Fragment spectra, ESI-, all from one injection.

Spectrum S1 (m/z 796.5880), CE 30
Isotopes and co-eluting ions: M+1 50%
- dominant [50-100%]: 333.2801 [C22H37O2-]
- major [15-50%]: 796.5873 [precursor], 283.2643 [C18H35O2-], 281.2486 [C18H33O2-]
- minor [4-15%]: 728.5604 [C41H79NO7P- (C4H4O lost)], 480.3087 [C23H47NO7P-], 309.2805 [C20H37O2-], 196.0379 [C5H11NO5P-], 140.0108 [C2H7NO4P-], 78.9577
Result: phosphatidylethanolamine; PE 18:0_22:3; C45H84NO8P; [M-H]-. Double-bond positions are not determined. RT = 388 s

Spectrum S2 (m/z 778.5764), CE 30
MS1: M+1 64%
- dominant [50-100%]: 331.2644 [C22H35O2-]
- major [15-50%]: 778.5790 [precursor]
- minor [4-15%]: 628.5240, 464.3156 [C23H47NO6P-], 333.2799 [C22H37O2-], 303.2334 [C20H31O2-]
Result: [M-H]- of PE O-40:5, C45H82NO7P. Confidence 0.95. RT = 387 s

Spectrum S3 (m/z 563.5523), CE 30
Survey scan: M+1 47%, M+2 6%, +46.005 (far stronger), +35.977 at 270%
- dominant [50-100%]: 563.5526 [precursor]
- major [15-50%]: 325.3224 [C20H41N2O-], 297.2910 [C18H37N2O-]
- minor [4-15%]: 282.2805 [C18H36NO-], 254.2488 [C16H32NO-]
Result: The ion is C36H71N2O2-. Confidence 0.97. RT = 387 s

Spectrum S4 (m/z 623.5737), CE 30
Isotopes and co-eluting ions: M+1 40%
- dominant [50-100%]: 563.5526 [C36H71N2O2- (C2H4O2 lost)]
- major [15-50%]: 297.2917 [C18H37N2O-]
- minor [4-15%]: 325.3229 [C20H41N2O-]
Result: The ion is C38H75N2O4-. Confidence 0.99. RT = 390 s

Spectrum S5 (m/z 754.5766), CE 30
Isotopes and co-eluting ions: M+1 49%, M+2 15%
- dominant [50-100%]: 309.2801 [C20H37O2-]
- major [15-50%]: 754.5765 [precursor], 281.2489 [C18H33O2-]
- minor [4-15%]: 462.2990 [C23H45NO6P-], 335.2953 [C22H39O2-]
Result: Likely formula C43H82NO7P ([M-H]-, ion C43H81NO7P-). Confidence 0.99. RT = 389 s

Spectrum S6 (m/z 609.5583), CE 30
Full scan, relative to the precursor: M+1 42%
- dominant [50-100%]: 563.5516 [C36H71N2O2- (CH2O2 lost)]
- major [15-50%]: 424.4250, 297.2918 [C18H37N2O-]
- minor [4-15%]: 97.1182
Result: The ion is C37H73N2O4-. Confidence 0.99. RT = 389 s

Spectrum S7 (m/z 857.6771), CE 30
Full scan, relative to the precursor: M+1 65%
- dominant [50-100%]: 797.6557 [C46H90N2O6P- (C2H4O2 lost)]
- major [15-50%]: 168.0423 [C4H11NO4P-], 78.9578
Result: [M+HCOO]- of SM 42:2;O2, C47H93N2O6P. Confidence 0.98. RT = 391 s

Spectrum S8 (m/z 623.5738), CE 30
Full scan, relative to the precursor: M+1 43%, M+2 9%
- dominant [50-100%]: 563.5528 [C36H71N2O2- (C2H4O2 lost)]
- major [15-50%]: 325.3225 [C20H41N2O-], 297.2914 [C18H37N2O-]
- minor [4-15%]: 282.2797 [C18H36NO-]
Result: The ion is C38H75N2O4-. Confidence 0.99. RT = 385 s

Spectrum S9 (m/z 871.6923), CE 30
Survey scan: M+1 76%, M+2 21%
- dominant [50-100%]: 797.6558 [C46H90N2O6P- (C3H6O2 lost)], 168.0423 [C4H11NO4P-]
- major [15-50%]: 78.9577
Result: Likely formula C47H93N2O6P ([M+CH3COO]-, ion C49H96N2O8P-). Confidence 0.99. RT = 390 s

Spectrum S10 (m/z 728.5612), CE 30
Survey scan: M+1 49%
- dominant [50-100%]: 309.2800 [C20H37O2-], 281.2486 [C18H33O2-]
- major [15-50%]: 728.5615 [precursor]
- minor [4-15%]: 464.3149 [C23H47NO6P-], 436.2837 [C21H43NO6P-], 140.0108 [C2H7NO4P-], 78.9577
Result: The ion is C41H79NO7P-. Class: Glycerophospholipids. Confidence 1.00. RT = 387 s

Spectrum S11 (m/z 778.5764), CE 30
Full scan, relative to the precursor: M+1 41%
- dominant [50-100%]: 303.2331 [C20H31O2-]
- major [15-50%]: 778.5784 [precursor], 492.3459 [C25H51NO6P-], 331.2636 [C22H35O2-]
- minor [4-15%]: 628.5249, 474.3347 [C25H49NO5P-], 259.2438 [C19H31-], 140.0110 [C2H7NO4P-], 78.9578
Result: Likely formula C45H82NO7P ([M-H]-, ion C45H81NO7P-). Confidence 0.99. RT = 392 s

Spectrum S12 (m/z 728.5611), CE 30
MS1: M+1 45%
- dominant [50-100%]: 281.2486 [C18H33O2-]
- major [15-50%]: 728.5616 [precursor]
- minor [4-15%]: 464.3154 [C23H47NO6P-]
Result: The ion is C41H79NO7P-. Confidence 1.00. RT = 391 s

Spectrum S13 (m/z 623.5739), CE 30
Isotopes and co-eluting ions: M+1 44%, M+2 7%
- dominant [50-100%]: 563.5530 [C36H71N2O2- (C2H4O2 lost)]
- major [15-50%]: 325.3230 [C20H41N2O-], 297.2906 [C18H37N2O-]
Result: The ion is C38H75N2O4-. Confidence 0.99. RT = 392 s

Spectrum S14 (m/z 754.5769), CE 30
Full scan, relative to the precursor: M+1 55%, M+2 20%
- dominant [50-100%]: 335.2956 [C22H39O2-], 309.2802 [C20H37O2-]
- major [15-50%]: 754.5771 [precursor], 307.2643 [C20H35O2-], 281.2484 [C18H33O2-]
- minor [4-15%]: 462.2964, 436.2841 [C21H43NO6P-], 140.0108 [C2H7NO4P-], 78.9578
Result: Likely formula C43H82NO7P ([M-H]-, ion C43H81NO7P-). Class: Glycerophospholipids. Confidence 0.99. RT = 392 s

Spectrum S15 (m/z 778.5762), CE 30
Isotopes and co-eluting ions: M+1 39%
- dominant [50-100%]: 303.2331 [C20H31O2-]
- major [15-50%]: 778.5765 [precursor], 492.3470 [C25H51NO6P-], 331.2640 [C22H35O2-]
- minor [4-15%]: 628.5209, 474.3367 [C25H49NO5P-], 259.2433 [C19H31-], 196.0372 [C5H11NO5P-], 140.0108 [C2H7NO4P-], 78.9575
Result: Likely formula C45H82NO7P ([M-H]-, ion C45H81NO7P-). Confidence 0.99. RT = 390 s

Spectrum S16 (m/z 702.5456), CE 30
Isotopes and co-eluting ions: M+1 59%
- dominant [50-100%]: 255.2329 [C16H31O2-]
- major [15-50%]: 702.5464 [precursor]
- minor [4-15%]: 464.3149 [C23H47NO6P-], 283.2648 [C18H35O2-]
Result: Likely formula C39H78NO7P ([M-H]-, ion C39H77NO7P-). Confidence 0.99. RT = 389 s

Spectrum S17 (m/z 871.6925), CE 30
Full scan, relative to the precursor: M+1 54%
- dominant [50-100%]: 797.6557 [C46H90N2O6P- (C3H6O2 lost)]
- major [15-50%]: 168.0423 [C4H11NO4P-], 78.9577
Result: Likely formula C47H93N2O6P ([M+CH3COO]-, ion C49H96N2O8P-). Confidence 0.99. RT = 392 s

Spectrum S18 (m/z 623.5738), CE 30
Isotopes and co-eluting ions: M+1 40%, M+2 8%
- dominant [50-100%]: 563.5524 [C36H71N2O2- (C2H4O2 lost)]
- major [15-50%]: 325.3237
- minor [4-15%]: 297.2912 [C18H37N2O-]
Result: The ion is C38H75N2O4-. Confidence 0.99. RT = 388 s

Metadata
Organism: Homo sapiens
Acquired on: Thermo Q Exactive HF hybrid Orbitrap
Study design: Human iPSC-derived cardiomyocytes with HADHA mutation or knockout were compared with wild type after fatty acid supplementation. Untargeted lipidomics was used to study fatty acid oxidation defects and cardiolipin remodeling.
Mass range: lowmz
Time: 12 days
Method: reversed phase C18, negative mode
Material: iPSC-derived cardiomyocytes
Treatment: fatty acid supplementation
Genotype: wild type
Data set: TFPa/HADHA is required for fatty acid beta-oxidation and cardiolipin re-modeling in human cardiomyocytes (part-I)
